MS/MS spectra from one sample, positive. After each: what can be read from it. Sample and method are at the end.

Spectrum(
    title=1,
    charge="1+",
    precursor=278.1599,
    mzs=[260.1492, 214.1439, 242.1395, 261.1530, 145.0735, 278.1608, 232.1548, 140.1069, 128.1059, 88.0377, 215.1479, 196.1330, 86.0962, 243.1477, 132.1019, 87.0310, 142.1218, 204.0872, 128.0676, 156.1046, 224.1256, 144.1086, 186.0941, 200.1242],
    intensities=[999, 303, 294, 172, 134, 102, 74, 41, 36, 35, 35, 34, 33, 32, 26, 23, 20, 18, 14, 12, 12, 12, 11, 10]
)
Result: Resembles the [M+H]+ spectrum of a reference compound (CC(C)CC(NC(C=O)C(O)C(O)C(O)CO)C(=O)O, m/z 294.1547); the precursor differs by -O. Likely C12H23NO6, observed as [M+H]+. Treat the relationship as a lead only. Retention time: 0.5 min.
Peaks: 86.0962 C5H12N+; 128.1059 C7H14NO+; 132.1019 C6H14NO2+; 140.1069 C8H14NO+; 142.1218 C8H16NO+; 196.1330 C11H18NO2+ (CH6O4 lost); 204.0872 C8H14NO5+ (C4H10O lost); 214.1439 C11H20NO3+ (CH2O2 + H2O lost); 232.1548 C11H22NO4+ (CH2O2 lost); 242.1395 C12H20NO4+ (2 H2O lost); 260.1492 C12H22NO5+ (H2O lost); 278.1608 precursor

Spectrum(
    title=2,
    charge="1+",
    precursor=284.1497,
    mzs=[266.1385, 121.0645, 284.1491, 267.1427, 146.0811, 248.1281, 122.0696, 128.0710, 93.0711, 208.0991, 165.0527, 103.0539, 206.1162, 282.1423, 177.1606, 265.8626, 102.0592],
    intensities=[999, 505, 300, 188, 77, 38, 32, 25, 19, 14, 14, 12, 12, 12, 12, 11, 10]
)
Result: C14H22NO5+; most likely C14H21NO5 as [M+H]+. No structure assigned. Confidence 0.91. Retention time: 0.5 min.
Peaks: 121.0645 C8H9O+; 146.0811 C6H12NO3+; 266.1385 C14H20NO4+ (H2O lost)

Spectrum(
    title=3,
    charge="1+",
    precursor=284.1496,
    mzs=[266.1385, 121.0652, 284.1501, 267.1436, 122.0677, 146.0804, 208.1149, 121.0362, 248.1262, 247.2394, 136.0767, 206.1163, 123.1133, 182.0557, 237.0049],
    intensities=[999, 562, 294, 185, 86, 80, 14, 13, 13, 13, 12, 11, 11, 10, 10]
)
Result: C14H22NO5+; most likely C14H21NO5 as [M+H]+. No structure assigned. Confidence 0.91. Retention time: 0.6 min.
Peaks: 121.0652 C8H9O+; 146.0804 C6H12NO3+; 266.1385 C14H20NO4+ (H2O lost); 284.1501 precursor

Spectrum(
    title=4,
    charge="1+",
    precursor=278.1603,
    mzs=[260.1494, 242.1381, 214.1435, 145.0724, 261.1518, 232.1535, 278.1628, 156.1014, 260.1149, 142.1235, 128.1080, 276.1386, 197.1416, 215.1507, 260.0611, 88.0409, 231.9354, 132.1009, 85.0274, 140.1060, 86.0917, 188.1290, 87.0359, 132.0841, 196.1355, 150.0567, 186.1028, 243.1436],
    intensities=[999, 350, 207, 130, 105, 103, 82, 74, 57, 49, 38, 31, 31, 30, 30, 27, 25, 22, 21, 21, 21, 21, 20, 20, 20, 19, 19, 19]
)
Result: C12H24NO6+; most likely C12H23NO6 as [M+H]+. No structure assigned. Confidence 0.97. Retention time: 0.6 min.
Peaks: 142.1235 C8H16NO+; 156.1014 C8H14NO2+; 214.1435 C11H20NO3+ (CH2O2 + H2O lost); 232.1535 C11H22NO4+ (CH2O2 lost); 242.1381 C12H20NO4+ (2 H2O lost); 260.1494 C12H22NO5+ (H2O lost); 278.1628 precursor

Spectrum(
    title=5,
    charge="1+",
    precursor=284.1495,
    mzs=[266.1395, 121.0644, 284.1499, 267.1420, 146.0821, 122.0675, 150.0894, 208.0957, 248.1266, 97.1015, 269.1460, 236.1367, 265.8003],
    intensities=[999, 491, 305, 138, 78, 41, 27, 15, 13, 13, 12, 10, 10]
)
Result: C14H22NO5+; most likely C14H21NO5 as [M+H]+. No structure assigned. Confidence 0.91. Retention time: 0.6 min.
Peaks: 121.0644 C8H9O+; 146.0821 C6H12NO3+; 266.1395 C14H20NO4+ (H2O lost); 284.1499 precursor

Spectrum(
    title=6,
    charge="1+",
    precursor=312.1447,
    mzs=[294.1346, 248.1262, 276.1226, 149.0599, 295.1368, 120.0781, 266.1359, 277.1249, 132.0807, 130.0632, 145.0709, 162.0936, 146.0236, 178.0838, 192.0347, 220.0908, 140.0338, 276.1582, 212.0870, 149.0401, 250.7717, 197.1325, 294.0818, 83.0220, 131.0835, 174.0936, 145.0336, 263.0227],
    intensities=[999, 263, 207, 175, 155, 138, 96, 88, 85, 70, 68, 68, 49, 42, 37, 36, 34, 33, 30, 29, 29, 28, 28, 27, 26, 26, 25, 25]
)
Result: C15H22NO6+; most likely C15H21NO6 as [M+H]+. No structure assigned. Confidence 0.96. Retention time: 0.8 min.
Peaks: 132.0807 C9H10N+; 149.0599 C9H9O2+; 276.1226 C15H18NO4+ (2 H2O lost); 294.1346 C15H20NO5+ (H2O lost)
Candidates for C15H21NO6 [M+H]+, with the chance of each: CC1OC(O)(CNC(Cc2ccccc2)C(=O)O)C(O)C1O (in silico), p=0.14; CC1OC(O)C(NC(Cc2ccccc2)C(=O)O)C(O)C1O (in silico), p=0.03; something else, p=0.83

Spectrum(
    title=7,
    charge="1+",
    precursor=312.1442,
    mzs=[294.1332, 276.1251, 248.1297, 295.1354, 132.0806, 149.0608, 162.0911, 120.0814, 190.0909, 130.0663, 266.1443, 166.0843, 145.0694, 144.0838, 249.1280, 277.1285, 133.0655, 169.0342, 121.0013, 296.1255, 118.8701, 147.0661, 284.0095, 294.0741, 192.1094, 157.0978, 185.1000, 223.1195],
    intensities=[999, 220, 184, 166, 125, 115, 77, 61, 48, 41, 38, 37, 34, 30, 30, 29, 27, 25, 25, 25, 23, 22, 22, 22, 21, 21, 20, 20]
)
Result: C15H22NO6+; most likely C15H21NO6 as [M+H]+. No structure assigned. Confidence 0.96. Retention time: 0.9 min.
Peaks: 120.0814 C8H10N+; 130.0663 C9H8N+; 132.0806 C9H10N+; 149.0608 C9H9O2+; 162.0911 C10H12NO+; 248.1297 C14H18NO3+ (CH2O2 + H2O lost); 276.1251 C15H18NO4+ (2 H2O lost); 294.1332 C15H20NO5+ (H2O lost)
Candidates for C15H21NO6 [M+H]+, with the chance of each: CC1OC(O)(CNC(Cc2ccccc2)C(=O)O)C(O)C1O (in silico), p=0.14; CC1OC(O)C(NC(Cc2ccccc2)C(=O)O)C(O)C1O (in silico), p=0.03; something else, p=0.83

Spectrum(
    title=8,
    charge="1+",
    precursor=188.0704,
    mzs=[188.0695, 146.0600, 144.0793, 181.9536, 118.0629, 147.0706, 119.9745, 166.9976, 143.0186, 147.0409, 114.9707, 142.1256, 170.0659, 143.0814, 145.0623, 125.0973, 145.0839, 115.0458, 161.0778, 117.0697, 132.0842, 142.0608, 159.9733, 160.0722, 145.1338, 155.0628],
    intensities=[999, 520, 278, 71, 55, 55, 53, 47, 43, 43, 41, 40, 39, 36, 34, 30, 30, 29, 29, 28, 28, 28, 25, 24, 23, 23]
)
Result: Composition C11H10NO2+; not identified further. Confidence 0.98. Retention time: 0.9 min.
Peaks: 117.0697 C9H9+ (C2HNO2 lost); 146.0600 C9H8NO+ (C2H2O lost); 188.0695 precursor

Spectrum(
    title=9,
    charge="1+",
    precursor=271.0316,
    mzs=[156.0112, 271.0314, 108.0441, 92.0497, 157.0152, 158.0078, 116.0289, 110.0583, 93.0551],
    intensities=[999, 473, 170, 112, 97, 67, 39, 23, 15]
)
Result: [M+H]+ of sulfamethizole (C9H10N4O2S2); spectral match. Cc1nnc(NS(=O)(=O)c2ccc(N)cc2)s1. Class: Benzenoids / Benzene and substituted derivatives. Retention time: 2.2 min.
Peaks: 92.0497 C6H6N+ (piece *c1ccc(N)cc1); 108.0441 C6H6NO+; 156.0112 C6H6NO2S+ (piece *S(=O)(=O)c1ccc(N)cc1); 271.0314 precursor

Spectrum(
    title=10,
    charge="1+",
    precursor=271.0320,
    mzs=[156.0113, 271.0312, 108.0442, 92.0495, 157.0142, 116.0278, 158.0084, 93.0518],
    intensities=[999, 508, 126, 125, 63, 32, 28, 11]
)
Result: Putatively sulfamethizole (C9H10N4O2S2, [M+H]+): Cc1nnc(NS(=O)(=O)c2ccc(N)cc2)s1. Class: Benzene and substituted derivatives. Retention time: 2.2 min.
Peaks: 92.0495 C6H6N+ (piece *c1ccc(N)cc1); 108.0442 C6H6NO+; 116.0278 C3H6N3S+; 156.0113 C6H6NO2S+ (piece *S(=O)(=O)c1ccc(N)cc1); 158.0084 C6H8NS2+; 271.0312 precursor

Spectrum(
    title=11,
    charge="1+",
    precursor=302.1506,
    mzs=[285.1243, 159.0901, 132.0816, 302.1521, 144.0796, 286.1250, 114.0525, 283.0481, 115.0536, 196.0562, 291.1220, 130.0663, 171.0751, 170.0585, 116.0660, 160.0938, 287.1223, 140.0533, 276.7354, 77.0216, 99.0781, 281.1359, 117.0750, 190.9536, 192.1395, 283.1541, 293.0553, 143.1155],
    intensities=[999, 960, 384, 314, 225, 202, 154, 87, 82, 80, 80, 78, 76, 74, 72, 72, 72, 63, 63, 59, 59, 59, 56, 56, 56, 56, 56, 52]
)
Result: Tentative: trp-pro (C16H19N3O3, [M+H]+), NC(Cc1c[nH]c2ccccc12)C(=O)N1CCCC1C(=O)O, or a close isomer. Belongs to Carboxylic acids and derivatives. Retention time: 2.3 min.
Peaks: 132.0816 C9H10N+; 144.0796 C10H10N+; 285.1243 C16H17N2O3+ (NH3 lost); 302.1521 precursor

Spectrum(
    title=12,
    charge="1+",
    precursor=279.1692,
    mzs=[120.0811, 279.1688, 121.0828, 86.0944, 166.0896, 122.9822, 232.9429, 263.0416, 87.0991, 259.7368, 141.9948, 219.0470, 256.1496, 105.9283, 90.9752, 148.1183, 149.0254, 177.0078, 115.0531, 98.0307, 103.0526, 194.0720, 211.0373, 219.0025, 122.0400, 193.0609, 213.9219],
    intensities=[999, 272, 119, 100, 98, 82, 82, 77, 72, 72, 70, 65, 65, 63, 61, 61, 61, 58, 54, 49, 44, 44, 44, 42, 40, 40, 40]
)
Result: C15H23N2O3+; most likely C15H22N2O3 as [M+H]+. No structure assigned. Class: Carboxylic acids and derivatives. Confidence 0.90. Retention time: 2.5 min.
Peaks: 115.0531 C9H7+; 120.0811 C8H10N+; 279.1688 precursor

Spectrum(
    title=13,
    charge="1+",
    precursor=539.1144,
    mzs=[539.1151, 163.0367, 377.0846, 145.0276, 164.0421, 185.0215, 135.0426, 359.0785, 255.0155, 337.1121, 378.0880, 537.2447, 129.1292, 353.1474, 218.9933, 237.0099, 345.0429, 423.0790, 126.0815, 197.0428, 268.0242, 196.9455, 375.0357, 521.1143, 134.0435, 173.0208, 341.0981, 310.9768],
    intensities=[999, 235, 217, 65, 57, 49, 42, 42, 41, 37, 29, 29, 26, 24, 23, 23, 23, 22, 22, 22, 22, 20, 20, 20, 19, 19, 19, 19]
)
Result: [M+Na]+ of C25H24O12: Isochlorogenic acid A, O=C(C=Cc1ccc(O)c(O)c1)OC1CC(O)(C(=O)O)CC(OC(=O)C=Cc2ccc(O)c(O)c2)C1O, or an isomer much like it. Confidence 0.94. Retention time: 2.9 min.
Peaks: 135.0426 C6H8NaO2+; 145.0276 C9H5O2+; 163.0367 C7H8NaO3+; 173.0208 C8H6NaO3+; 185.0215 C9H6NaO3+; 197.0428 C7H10NaO5+; 237.0099 C3H9O12+; 255.0155 C10H7O8+; 341.0981 C17H18NaO6+; 359.0785 C18H15O8+; 375.0357 C17H11O10+; 539.1151 precursor
Candidates for C25H24O12 [M+Na]+, with the chance of each: 3,4-di-O-caffeoylquinic acid, O=C(C=Cc1ccc(O)c(O)c1)OC1CC(O)(C(=O)O)CC(O)C1OC(=O)C=Cc1ccc(O)c(O)c1, p=0.30; Cynarin, O=C(C=Cc1ccc(O)c(O)c1)OC1CC(OC(=O)C=Cc2ccc(O)c(O)c2)(C(=O)O)CC(O)C1O, p=0.09; Isochlorogenic acid A, O=C(C=Cc1ccc(O)c(O)c1)OC1CC(O)(C(=O)O)CC(OC(=O)C=Cc2ccc(O)c(O)c2)C1O, p=0.08; O=COC1(O)CCC(OC(=O)C=Cc2ccc(O)c(O)c2)C(OOC(=O)C=Cc2ccc(O)c(O)c2)C1, p=0.06; 1,4-Dicaffeoylquinic acid, O=C(C=Cc1ccc(O)c(O)c1)OC1C(O)CC(OC(=O)C=Cc2ccc(O)c(O)c2)(C(=O)O)CC1O, p=0.06; something else, p=0.41

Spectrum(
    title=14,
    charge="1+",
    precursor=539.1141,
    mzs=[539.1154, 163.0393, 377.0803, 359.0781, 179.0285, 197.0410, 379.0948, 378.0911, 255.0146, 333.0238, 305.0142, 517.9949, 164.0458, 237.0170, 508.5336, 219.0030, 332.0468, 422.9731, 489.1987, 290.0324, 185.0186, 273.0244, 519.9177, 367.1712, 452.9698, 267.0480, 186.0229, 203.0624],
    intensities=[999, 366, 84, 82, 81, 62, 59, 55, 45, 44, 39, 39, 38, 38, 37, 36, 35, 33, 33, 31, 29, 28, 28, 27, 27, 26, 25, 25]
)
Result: [M+Na]+ of C25H24O12: Isochlorogenic acid A, O=C(C=Cc1ccc(O)c(O)c1)OC1CC(O)(C(=O)O)CC(OC(=O)C=Cc2ccc(O)c(O)c2)C1O, or an isomer much like it. Confidence 0.96. Retention time: 2.9 min.
Peaks: 163.0393 C9H7O3+; 197.0410 C7H10NaO5+; 255.0146 C10H7O8+; 273.0244 C10H9O9+; 305.0142 C10H9O11+; 359.0781 C18H15O8+; 539.1154 precursor
Candidates for C25H24O12 [M+Na]+, with the chance of each: 3,4-di-O-caffeoylquinic acid, O=C(C=Cc1ccc(O)c(O)c1)OC1CC(O)(C(=O)O)CC(O)C1OC(=O)C=Cc1ccc(O)c(O)c1, p=0.30; Cynarin, O=C(C=Cc1ccc(O)c(O)c1)OC1CC(OC(=O)C=Cc2ccc(O)c(O)c2)(C(=O)O)CC(O)C1O, p=0.12; Isochlorogenic acid A, O=C(C=Cc1ccc(O)c(O)c1)OC1CC(O)(C(=O)O)CC(OC(=O)C=Cc2ccc(O)c(O)c2)C1O, p=0.12; 1,4-Dicaffeoylquinic acid, O=C(C=Cc1ccc(O)c(O)c1)OC1C(O)CC(OC(=O)C=Cc2ccc(O)c(O)c2)(C(=O)O)CC1O, p=0.05; O=C(C=Cc1ccc(O)c(O)c1)OC1CC(O)(C(=O)O)CC(O)C1OC(=O)C=Cc1cccc(O)c1O, p=0.05; something else, p=0.36

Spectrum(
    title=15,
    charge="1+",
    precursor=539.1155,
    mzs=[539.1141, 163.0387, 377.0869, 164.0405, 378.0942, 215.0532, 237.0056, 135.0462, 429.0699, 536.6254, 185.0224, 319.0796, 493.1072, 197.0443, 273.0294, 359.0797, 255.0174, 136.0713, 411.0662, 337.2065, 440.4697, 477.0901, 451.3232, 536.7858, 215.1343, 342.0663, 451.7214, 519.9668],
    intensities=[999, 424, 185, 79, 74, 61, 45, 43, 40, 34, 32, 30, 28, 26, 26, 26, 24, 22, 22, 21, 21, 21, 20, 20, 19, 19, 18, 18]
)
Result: [M+Na]+ of C25H24O12: Isochlorogenic acid A, O=C(C=Cc1ccc(O)c(O)c1)OC1CC(O)(C(=O)O)CC(OC(=O)C=Cc2ccc(O)c(O)c2)C1O, or an isomer much like it. Confidence 0.93. Retention time: 2.9 min.
Peaks: 163.0387 C9H7O3+; 197.0443 C9H9O5+; 215.0532 C7H12NaO6+; 411.0662 C19H16NaO9+; 493.1072 C24H22NaO10+ (CH2O2 lost); 539.1141 precursor
Candidates for C25H24O12 [M+Na]+, with the chance of each: Isochlorogenic acid A, O=C(C=Cc1ccc(O)c(O)c1)OC1CC(O)(C(=O)O)CC(OC(=O)C=Cc2ccc(O)c(O)c2)C1O, p=0.27; O=C(C=Cc1ccc(O)c(O)c1)OC1CC(OC(=O)C=Cc2ccc(O)c(O)c2)C(O)C(O)(C(=O)O)C1, p=0.12; 1,4-Dicaffeoylquinic acid, O=C(C=Cc1ccc(O)c(O)c1)OC1C(O)CC(OC(=O)C=Cc2ccc(O)c(O)c2)(C(=O)O)CC1O, p=0.09; O=C(C=Cc1ccc(O)c(O)c1)OC1CCC(OC(=O)C=Cc2ccc(O)c(O)c2)(C(=O)O)C(O)C1O, p=0.06; O=C(C=Cc1ccc(O)c(O)c1)OC1CC(O)(C(=O)O)CC(O)C1OC(=O)C=Cc1cccc(O)c1O, p=0.05; something else, p=0.41

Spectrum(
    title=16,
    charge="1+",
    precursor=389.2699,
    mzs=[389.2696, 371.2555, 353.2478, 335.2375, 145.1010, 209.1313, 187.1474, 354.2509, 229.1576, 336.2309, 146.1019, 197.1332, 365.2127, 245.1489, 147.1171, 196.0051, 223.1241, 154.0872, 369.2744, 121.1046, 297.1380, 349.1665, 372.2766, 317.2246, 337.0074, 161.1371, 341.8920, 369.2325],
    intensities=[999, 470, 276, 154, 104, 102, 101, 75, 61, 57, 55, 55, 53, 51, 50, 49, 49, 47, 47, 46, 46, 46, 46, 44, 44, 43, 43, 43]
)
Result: Composition C24H37O4+; not identified further. Class: Steroids and steroid derivatives. Confidence 1.00. Retention time: 4.1 min.
Peaks: 145.1010 C11H13+; 147.1171 C11H15+; 187.1474 C14H19+; 197.1332 C15H17+; 209.1313 C16H17+; 229.1576 C16H21O+; 317.2246 C24H29+ (H8O4 lost); 335.2375 C24H31O+ (3 H2O lost); 353.2478 C24H33O2+ (2 H2O lost); 371.2555 C24H35O3+ (H2O lost); 389.2696 precursor

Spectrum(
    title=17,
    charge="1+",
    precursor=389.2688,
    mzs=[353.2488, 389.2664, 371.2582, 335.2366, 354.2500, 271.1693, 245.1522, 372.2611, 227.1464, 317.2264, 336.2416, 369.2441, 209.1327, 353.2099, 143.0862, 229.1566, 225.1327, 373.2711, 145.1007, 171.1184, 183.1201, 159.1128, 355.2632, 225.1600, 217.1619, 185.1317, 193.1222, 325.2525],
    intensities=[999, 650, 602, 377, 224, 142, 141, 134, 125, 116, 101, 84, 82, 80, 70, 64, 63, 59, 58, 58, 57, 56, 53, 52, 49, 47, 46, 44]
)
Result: Composition C24H37O4+; not identified further. Class: Steroids and steroid derivatives. Possibly formed in the source. Confidence 1.00. Retention time: 4.2 min.
Peaks: 143.0862 C11H11+; 145.1007 C11H13+; 185.1317 C14H17+; 193.1222 C12H17O2+; 209.1327 C16H17+; 245.1522 C16H21O2+; 271.1693 C18H23O2+; 317.2264 C24H29+ (H8O4 lost); 325.2525 C23H33O+ (CH2O2 + H2O lost); 335.2366 C24H31O+ (3 H2O lost); 353.2488 C24H33O2+ (2 H2O lost); 371.2582 C24H35O3+ (H2O lost); 389.2664 precursor

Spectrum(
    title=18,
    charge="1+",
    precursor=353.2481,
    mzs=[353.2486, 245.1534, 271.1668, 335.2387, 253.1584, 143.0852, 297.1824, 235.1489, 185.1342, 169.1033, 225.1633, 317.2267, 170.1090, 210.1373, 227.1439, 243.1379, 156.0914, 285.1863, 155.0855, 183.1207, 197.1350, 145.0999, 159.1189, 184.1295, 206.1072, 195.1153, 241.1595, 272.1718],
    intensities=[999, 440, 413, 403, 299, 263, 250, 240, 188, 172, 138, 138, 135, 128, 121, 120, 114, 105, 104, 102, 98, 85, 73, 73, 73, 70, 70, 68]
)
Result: Composition C24H33O2+; not identified further. Class: Steroids and steroid derivatives. Possibly formed in the source. Confidence 1.00. Retention time: 4.2 min.
Peaks: 143.0852 C11H11+; 155.0855 C12H11+; 195.1153 C15H15+; 225.1633 C17H21+; 227.1439 C16H19O+; 235.1489 C18H19+; 241.1595 C17H21O+; 243.1379 C16H19O2+; 245.1534 C16H21O2+; 253.1584 C18H21O+; 285.1863 C19H25O2+ (C5H8 lost); 317.2267 C24H29+ (2 H2O lost); 335.2387 C24H31O+ (H2O lost); 353.2486 precursor

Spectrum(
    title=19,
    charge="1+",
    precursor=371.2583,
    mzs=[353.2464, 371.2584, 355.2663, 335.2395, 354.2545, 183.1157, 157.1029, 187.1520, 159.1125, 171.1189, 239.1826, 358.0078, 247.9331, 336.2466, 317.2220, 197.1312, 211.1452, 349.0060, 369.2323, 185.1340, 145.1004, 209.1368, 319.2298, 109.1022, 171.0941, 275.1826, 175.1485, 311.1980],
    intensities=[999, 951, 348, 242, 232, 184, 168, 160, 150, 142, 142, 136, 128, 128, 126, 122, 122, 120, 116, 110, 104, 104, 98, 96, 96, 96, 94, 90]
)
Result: Composition C24H35O3+; not identified further. Possibly formed in the source. Confidence 0.99. Retention time: 4.2 min.
Peaks: 109.1022 C8H13+; 145.1004 C11H13+; 175.1485 C13H19+; 183.1157 C14H15+; 185.1340 C14H17+; 197.1312 C15H17+; 335.2395 C24H31O+ (2 H2O lost); 353.2464 C24H33O2+ (H2O lost); 371.2584 precursor

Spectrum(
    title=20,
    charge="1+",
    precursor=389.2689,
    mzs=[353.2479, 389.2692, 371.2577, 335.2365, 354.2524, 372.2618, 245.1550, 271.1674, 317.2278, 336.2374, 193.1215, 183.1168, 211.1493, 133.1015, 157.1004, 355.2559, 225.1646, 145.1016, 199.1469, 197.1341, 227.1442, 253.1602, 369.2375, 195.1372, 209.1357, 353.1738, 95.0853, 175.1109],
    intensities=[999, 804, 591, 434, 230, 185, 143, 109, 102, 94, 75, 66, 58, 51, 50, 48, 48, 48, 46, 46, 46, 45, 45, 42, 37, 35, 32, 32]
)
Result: Composition C24H37O4+; not identified further. Class: Steroids and steroid derivatives. Possibly formed in the source. Confidence 1.00. Retention time: 4.2 min.
Peaks: 133.1015 C10H13+; 145.1016 C11H13+; 157.1004 C12H13+; 183.1168 C14H15+; 193.1215 C12H17O2+; 195.1372 C12H19O2+; 197.1341 C15H17+; 199.1469 C15H19+; 211.1493 C16H19+; 225.1646 C17H21+; 227.1442 C16H19O+; 245.1550 C16H21O2+; 271.1674 C18H23O2+; 317.2278 C24H29+ (H8O4 lost); 335.2365 C24H31O+ (3 H2O lost); 353.2479 C24H33O2+ (2 H2O lost); 371.2577 C24H35O3+ (H2O lost); 389.2692 precursor

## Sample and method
Organism: Homo sapiens
Acquired on: impact
Material: feces
Clinical group: healthy
Time: day 12
Extract: ethanol-water (9:1)
Method: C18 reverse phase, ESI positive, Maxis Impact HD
Data set: Malawi Legume Study
Keywords: Stool, metabolomics
Repository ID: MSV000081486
